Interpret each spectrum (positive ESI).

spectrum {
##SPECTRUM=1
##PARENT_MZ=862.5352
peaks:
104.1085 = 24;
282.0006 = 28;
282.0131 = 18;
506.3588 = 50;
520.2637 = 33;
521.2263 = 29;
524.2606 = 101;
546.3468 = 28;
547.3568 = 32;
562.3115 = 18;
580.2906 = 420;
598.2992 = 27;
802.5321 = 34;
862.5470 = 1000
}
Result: Not annotated. Elutes at 151 s.

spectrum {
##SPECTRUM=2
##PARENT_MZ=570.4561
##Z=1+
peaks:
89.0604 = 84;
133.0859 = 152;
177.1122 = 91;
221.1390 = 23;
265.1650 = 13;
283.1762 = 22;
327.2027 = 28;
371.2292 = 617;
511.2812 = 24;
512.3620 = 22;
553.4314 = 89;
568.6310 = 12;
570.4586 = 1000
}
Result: Peaks explained: 553.4314 C29H61O9+, 371.2292 C16H35O9+, 327.2027 C14H31O8+, 177.1122 C8H17O4+, 133.0859 C6H13O3+, 89.0604 C4H9O2+. Likely formula C29H60O9 ([M+NH4]+, ion C29H64NO9+). Confidence 0.96. Elutes at 121 s.
Ranked candidates for C29H60O9 [M+NH4]+: CCCCCCCCCCCC(C)OCCOCCOCCOCCOCCOCCOCCOCCO 0.23; CCCCCCCCCCCCCOCCOCCOCCOCCOCCOCCOCCOCCO 0.06; CCCCCCC(CCCCCC)OCCOCCOCCOCCOCCOCCOCCOCCO (in silico) 0.03; something else 0.68

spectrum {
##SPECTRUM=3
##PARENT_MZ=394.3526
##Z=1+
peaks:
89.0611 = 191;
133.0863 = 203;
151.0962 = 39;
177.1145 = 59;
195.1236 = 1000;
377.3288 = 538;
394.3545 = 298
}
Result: Likely formula C21H44O5 ([M+NH4]+, ion C21H48NO5+). Confidence 0.95. Elutes at 135 s.
Ranked candidates for C21H44O5 [M+NH4]+: 2-[2-[2-(2-tridecoxyethoxy)ethoxy]ethoxy]ethanol, CCCCCCCCCCCCCOCCOCCOCCOCCO 0.26; 2-[2-[2-[2-(11-methyldodecoxy)ethoxy]ethoxy]ethoxy]ethanol, CC(C)CCCCCCCCCCOCCOCCOCCOCCO 0.03; something else 0.71

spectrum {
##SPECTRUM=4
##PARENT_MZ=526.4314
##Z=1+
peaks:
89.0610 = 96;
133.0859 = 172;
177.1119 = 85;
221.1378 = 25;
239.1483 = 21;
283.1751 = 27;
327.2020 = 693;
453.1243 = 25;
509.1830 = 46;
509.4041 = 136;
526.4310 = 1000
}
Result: Peaks explained: 509.4041 C27H57O8+, 327.2020 C14H31O8+. Likely formula C27H56O8 ([M+NH4]+, ion C27H60NO8+). Confidence 0.92. Elutes at 126 s.

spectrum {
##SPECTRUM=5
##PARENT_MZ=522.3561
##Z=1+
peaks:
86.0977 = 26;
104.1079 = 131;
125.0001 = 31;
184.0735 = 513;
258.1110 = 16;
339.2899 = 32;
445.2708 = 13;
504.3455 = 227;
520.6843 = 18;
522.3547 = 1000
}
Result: Peaks explained: 504.3455 C26H51NO6P+, 184.0735 C5H15NO4P+, 104.1079 C5H14NO+. LPC 18:1, C26H52NO7P, [M+H]+; lysophosphatidylcholine by its class-specific fragments. Double-bond position and branching are not determined. Elutes at 115 s.

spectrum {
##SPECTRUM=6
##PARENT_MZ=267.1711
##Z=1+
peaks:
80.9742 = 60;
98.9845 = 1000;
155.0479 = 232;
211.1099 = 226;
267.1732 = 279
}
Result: Assigned ions: 211.1099 C8H20O4P+, 155.0479 C4H12O4P+, 98.9845 H4O4P+, 80.9742 H2O3P+. [M+H]+ of C12H27O4P: Tributyl phosphate, CCCCOP(=O)(OCCCC)OCCCC. Class: Organic phosphoric acids and derivatives. Confidence 0.92. Elutes at 71 s.
Ranked candidates for C12H27O4P [M+H]+: Tributyl phosphate, CCCCOP(=O)(OCCCC)OCCCC 0.92; something else 0.08

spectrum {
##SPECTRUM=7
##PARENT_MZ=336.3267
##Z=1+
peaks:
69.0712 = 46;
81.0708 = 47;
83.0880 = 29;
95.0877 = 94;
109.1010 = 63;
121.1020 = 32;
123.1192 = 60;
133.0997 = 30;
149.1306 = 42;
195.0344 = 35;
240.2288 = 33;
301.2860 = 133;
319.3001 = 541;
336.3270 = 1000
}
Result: The ion is C22H42NO+. Confidence 0.98. Elutes at 237 s.

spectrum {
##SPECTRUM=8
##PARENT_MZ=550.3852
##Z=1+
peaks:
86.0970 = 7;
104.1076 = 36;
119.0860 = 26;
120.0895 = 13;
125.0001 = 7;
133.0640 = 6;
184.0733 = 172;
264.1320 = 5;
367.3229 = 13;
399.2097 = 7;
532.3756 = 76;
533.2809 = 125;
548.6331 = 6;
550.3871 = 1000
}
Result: Lipid: LPC 20:1 (C28H56NO7P, [M+H]+). The chain is known only by its carbons and double bonds. Elutes at 158 s.

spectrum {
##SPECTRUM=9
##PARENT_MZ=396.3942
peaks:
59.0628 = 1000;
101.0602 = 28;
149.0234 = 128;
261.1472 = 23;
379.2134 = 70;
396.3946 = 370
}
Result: No annotation. Elutes at 272 s.

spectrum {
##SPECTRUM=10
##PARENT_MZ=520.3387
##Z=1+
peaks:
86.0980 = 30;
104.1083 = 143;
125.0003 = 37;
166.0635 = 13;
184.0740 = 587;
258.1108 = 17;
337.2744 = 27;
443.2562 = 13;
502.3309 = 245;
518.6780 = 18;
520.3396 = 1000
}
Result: LPC 18:2, C26H50NO7P, [M+H]+; lysophosphatidylcholine by its class-specific fragments. Elutes at 84 s.

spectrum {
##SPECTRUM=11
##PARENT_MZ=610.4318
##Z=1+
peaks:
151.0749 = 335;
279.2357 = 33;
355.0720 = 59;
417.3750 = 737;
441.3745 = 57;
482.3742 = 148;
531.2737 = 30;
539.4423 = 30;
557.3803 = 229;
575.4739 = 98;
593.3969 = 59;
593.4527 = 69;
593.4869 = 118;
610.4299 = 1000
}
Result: Likely formula C34H56O8 ([M+NH4]+, ion C34H60NO8+). Confidence 0.95. Elutes at 187 s.
Ranked candidates for C34H56O8 [M+NH4]+: Cc1c(OC2OC(C(=O)O)C(O)C(O)C2O)cc2c(c1C)OC(C)(CCCC(C)CCCC(C)CCCC(C)C)CC2 (in silico) 0.19; something else 0.81

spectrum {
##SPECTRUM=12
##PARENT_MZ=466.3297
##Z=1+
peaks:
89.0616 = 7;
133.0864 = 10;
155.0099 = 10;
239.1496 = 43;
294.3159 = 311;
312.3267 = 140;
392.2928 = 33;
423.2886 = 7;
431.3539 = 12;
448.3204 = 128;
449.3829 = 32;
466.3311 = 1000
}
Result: Fragment formulas: 448.3204 C23H47NO5P+, 392.2928 C20H43NO4P+, 312.3267 C20H42NO+, 294.3159 C20H40N+. Likely formula C23H48NO6P ([M+H]+, ion C23H49NO6P+). Confidence 0.97. Elutes at 182 s.

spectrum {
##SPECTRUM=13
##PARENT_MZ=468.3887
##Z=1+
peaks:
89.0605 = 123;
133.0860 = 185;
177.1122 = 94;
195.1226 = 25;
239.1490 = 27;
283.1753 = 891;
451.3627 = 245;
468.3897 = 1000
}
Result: Fragments: 451.3627 C24H51O7+, 283.1753 C12H27O7+. Likely formula C24H50O7 ([M+NH4]+, ion C24H54NO7+). Class: Organooxygen compounds. Confidence 0.98. Elutes at 105 s.
Ranked candidates for C24H50O7 [M+NH4]+: Hexaethylene glycol monododecyl ether, CCCCCCCCCCCCOCCOCCOCCOCCOCCOCCO 0.45; CCCCCCCCCCC(C)OCCOCCOCCOCCOCCOCCO (in silico) 0.04; CCCCCCCC(CCCC)OCCOCCOCCOCCOCCOCCO 0.03; something else 0.48

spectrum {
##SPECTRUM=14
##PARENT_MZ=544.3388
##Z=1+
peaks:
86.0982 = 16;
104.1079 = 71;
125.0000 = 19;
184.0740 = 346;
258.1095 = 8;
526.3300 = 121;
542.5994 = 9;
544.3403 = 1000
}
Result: Peaks explained: 526.3300 C28H49NO6P+, 184.0740 C5H15NO4P+. Level 3: LPC 20:4 | C28H50NO7P | [M+H]+. Double-bond position and branching are not determined. Elutes at 82 s.

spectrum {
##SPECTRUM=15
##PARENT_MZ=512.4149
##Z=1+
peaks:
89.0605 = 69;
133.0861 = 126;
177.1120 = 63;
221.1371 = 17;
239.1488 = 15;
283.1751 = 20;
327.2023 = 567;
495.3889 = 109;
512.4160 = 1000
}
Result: Main product ions: 327.2023 C14H31O8+, 133.0861 C6H13O3+. Likely formula C26H54O8 ([M+NH4]+, ion C26H58NO8+). Confidence 0.97. Elutes at 102 s.
Ranked candidates for C26H54O8 [M+NH4]+: Dodecylheptaglycol, CCCCCCCCCCCCOCCOCCOCCOCCOCCOCCOCCO 0.18; CCCCCCCCCCC(C)OCCOCCOCCOCCOCCOCCOCCO (in silico) 0.07; CCCCCCCC(CCCC)OCCOCCOCCOCCOCCOCCOCCO 0.06; something else 0.69

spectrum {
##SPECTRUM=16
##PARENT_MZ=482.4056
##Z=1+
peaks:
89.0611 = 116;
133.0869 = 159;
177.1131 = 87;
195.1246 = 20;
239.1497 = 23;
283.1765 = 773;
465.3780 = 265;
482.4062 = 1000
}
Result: Fragments: 465.3780 C25H53O7+, 283.1765 C12H27O7+. Likely formula C25H52O7 ([M+NH4]+, ion C25H56NO7+). Class: Organooxygen compounds. Confidence 0.94. Elutes at 132 s.
Ranked candidates for C25H52O7 [M+NH4]+: CCCCCCCCCCCCCOCCOCCOCCOCCOCCOCCO 0.22; CCCCCCCCCCCC(C)OCCOCCOCCOCCOCCOCCO (in silico) 0.10; something else 0.68

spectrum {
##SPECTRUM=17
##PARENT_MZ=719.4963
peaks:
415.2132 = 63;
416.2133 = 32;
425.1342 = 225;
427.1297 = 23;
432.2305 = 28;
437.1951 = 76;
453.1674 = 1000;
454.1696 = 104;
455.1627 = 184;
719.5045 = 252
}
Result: No annotation. Elutes at 35 s.

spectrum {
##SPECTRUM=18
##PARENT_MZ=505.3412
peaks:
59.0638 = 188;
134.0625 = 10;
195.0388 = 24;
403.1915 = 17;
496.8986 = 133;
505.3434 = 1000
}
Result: Unassigned. Elutes at 229 s.

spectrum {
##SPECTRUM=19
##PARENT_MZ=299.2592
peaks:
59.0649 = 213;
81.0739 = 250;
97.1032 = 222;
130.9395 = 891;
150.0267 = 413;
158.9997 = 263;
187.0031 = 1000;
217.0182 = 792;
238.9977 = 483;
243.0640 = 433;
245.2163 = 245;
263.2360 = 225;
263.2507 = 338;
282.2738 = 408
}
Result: No confident match or formula. Elutes at 72 s.

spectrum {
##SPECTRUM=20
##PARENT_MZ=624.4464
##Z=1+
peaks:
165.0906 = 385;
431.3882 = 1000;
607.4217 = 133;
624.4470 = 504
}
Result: Likely formula C35H58O8 ([M+NH4]+, ion C35H62NO8+). Confidence 1.00. Elutes at 195 s.
Ranked candidates for C35H58O8 [M+NH4]+: Cc1c(C)c2c(c(C)c1OC1OC(C(=O)O)C(O)C(O)C1O)CCC(C)(CCCC(C)CCCC(C)CCCC(C)C)O2 (in silico) 0.23; something else 0.77

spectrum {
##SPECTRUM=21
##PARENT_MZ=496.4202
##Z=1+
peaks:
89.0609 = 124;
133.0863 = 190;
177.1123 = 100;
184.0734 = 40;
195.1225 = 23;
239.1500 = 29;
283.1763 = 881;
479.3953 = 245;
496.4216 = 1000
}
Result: Fragment formulas: 479.3953 C26H55O7+, 283.1763 C12H27O7+. Likely formula C26H54O7 ([M+NH4]+, ion C26H58NO7+). Confidence 0.99. Elutes at 154 s.
Ranked candidates for C26H54O7 [M+NH4]+: 3,6,9,12,15,18-Hexaoxadotriacontan-1-ol, CCCCCCCCCCCCCCOCCOCCOCCOCCOCCOCCO 0.30; CCCCCCCCCCCCC(C)OCCOCCOCCOCCOCCOCCO (in silico) 0.07; something else 0.63

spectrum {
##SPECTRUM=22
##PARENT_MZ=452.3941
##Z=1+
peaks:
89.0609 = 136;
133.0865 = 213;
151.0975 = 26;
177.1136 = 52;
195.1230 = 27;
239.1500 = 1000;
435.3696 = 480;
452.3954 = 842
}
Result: Likely formula C24H50O6 ([M+NH4]+, ion C24H54NO6+). Confidence 0.98. Elutes at 160 s.
Ranked candidates for C24H50O6 [M+NH4]+: CCCCCCCCCCCCCCOCCOCCOCCOCCOCCO 0.43; CCCCCCCCCCCCC(C)OCCOCCOCCOCCOCCO (in silico) 0.05; something else 0.52

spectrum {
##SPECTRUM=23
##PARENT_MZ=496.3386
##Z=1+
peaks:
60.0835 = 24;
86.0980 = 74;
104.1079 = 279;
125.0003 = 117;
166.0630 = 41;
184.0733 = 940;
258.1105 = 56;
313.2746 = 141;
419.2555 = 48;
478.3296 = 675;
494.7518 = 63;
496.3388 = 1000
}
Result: Fragments: 478.3296 C24H49NO6P+, 184.0733 C5H15NO4P+. Level 3: LPC 16:0 | C24H50NO7P | [M+H]+. Elutes at 97 s.

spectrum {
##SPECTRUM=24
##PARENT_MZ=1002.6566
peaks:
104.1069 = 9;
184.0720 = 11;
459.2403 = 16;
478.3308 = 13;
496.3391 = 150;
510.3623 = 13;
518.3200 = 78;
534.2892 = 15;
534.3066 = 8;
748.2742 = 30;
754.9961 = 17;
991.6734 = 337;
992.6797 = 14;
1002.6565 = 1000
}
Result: No confident match or formula. Elutes at 101 s.

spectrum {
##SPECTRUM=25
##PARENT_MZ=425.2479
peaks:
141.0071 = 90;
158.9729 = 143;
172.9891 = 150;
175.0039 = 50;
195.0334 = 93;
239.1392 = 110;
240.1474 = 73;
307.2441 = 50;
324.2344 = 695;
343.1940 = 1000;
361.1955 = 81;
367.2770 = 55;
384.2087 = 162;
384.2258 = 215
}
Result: Not annotated. Elutes at 199 s.

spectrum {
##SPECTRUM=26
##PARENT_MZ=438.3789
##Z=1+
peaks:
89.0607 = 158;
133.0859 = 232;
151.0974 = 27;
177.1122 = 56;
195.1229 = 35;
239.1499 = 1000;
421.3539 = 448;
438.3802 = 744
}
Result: Peaks explained: 421.3539 C23H49O6+, 239.1499 C10H23O6+. Likely formula C23H48O6 ([M+NH4]+, ion C23H52NO6+). Confidence 0.98. Elutes at 135 s.
Ranked candidates for C23H48O6 [M+NH4]+: 2-[2-[2-[2-(2-tridecoxyethoxy)ethoxy]ethoxy]ethoxy]ethanol, CCCCCCCCCCCCCOCCOCCOCCOCCOCCO 0.20; CCCCCCCCCCCC(C)OCCOCCOCCOCCOCCO (in silico) 0.08; CC(C)CC(C)CCCC(C)CCOCCOCCOCCOCCOCCO 0.03; something else 0.69

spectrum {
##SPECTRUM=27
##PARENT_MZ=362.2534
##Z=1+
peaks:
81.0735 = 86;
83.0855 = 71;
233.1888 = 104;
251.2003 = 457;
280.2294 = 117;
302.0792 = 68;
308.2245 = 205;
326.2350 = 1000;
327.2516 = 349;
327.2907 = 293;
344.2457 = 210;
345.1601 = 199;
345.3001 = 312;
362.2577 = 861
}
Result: Main product ions: 344.2457 C18H34NO5+, 326.2350 C18H32NO4+, 251.2003 C16H27O2+. Likely formula C18H35NO6 ([M+H]+, ion C18H36NO6+). Confidence 0.95. Elutes at 219 s.
Ranked candidates for C18H35NO6 [M+H]+: O=C(O)CNC(=O)CCCCCCCC(O)C(O)CCCCCCO (in silico) 0.18; something else 0.82

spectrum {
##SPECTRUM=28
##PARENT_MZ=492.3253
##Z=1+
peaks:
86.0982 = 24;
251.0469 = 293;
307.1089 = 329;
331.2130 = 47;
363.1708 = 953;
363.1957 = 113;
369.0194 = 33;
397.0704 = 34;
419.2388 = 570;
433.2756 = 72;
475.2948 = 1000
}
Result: Likely formula C28H43O4P ([M+NH4]+, ion C28H47NO4P+). Confidence 0.94. Elutes at 199 s.
Ranked candidates for C28H43O4P [M+NH4]+: bis(2,4-ditert-butylphenyl) hydrogen phosphate, CC(C)(C)c1ccc(OP(=O)(O)Oc2ccc(C(C)(C)C)cc2C(C)(C)C)c(C(C)(C)C)c1 0.43; something else 0.57

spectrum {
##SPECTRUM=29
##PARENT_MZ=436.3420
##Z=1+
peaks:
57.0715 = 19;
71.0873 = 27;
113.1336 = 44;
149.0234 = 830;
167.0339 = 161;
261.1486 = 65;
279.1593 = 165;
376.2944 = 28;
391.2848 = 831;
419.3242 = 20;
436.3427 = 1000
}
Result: Peaks explained: 391.2848 C24H39O4+, 149.0234 C8H5O3+. Likely formula C26H42O4 ([M+NH4]+, ion C26H46NO4+). Class: Benzene and substituted derivatives. Confidence 0.94. Elutes at 251 s.

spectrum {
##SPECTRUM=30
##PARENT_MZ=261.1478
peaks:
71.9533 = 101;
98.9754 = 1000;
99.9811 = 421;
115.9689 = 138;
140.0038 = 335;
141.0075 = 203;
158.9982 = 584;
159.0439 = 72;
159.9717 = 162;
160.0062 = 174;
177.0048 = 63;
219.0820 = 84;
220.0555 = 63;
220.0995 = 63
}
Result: No annotation. Elutes at 250 s.

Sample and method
Species: Homo sapiens
Study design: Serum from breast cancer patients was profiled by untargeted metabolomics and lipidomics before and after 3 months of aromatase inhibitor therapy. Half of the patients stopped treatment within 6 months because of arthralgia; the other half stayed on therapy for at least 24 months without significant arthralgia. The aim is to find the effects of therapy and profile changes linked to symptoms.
Run details: material: serum; treatment: before aromatase inhibitor therapy; time: baseline; clinical group: no significant arthralgia, stayed on therapy; method: positive mode
Project: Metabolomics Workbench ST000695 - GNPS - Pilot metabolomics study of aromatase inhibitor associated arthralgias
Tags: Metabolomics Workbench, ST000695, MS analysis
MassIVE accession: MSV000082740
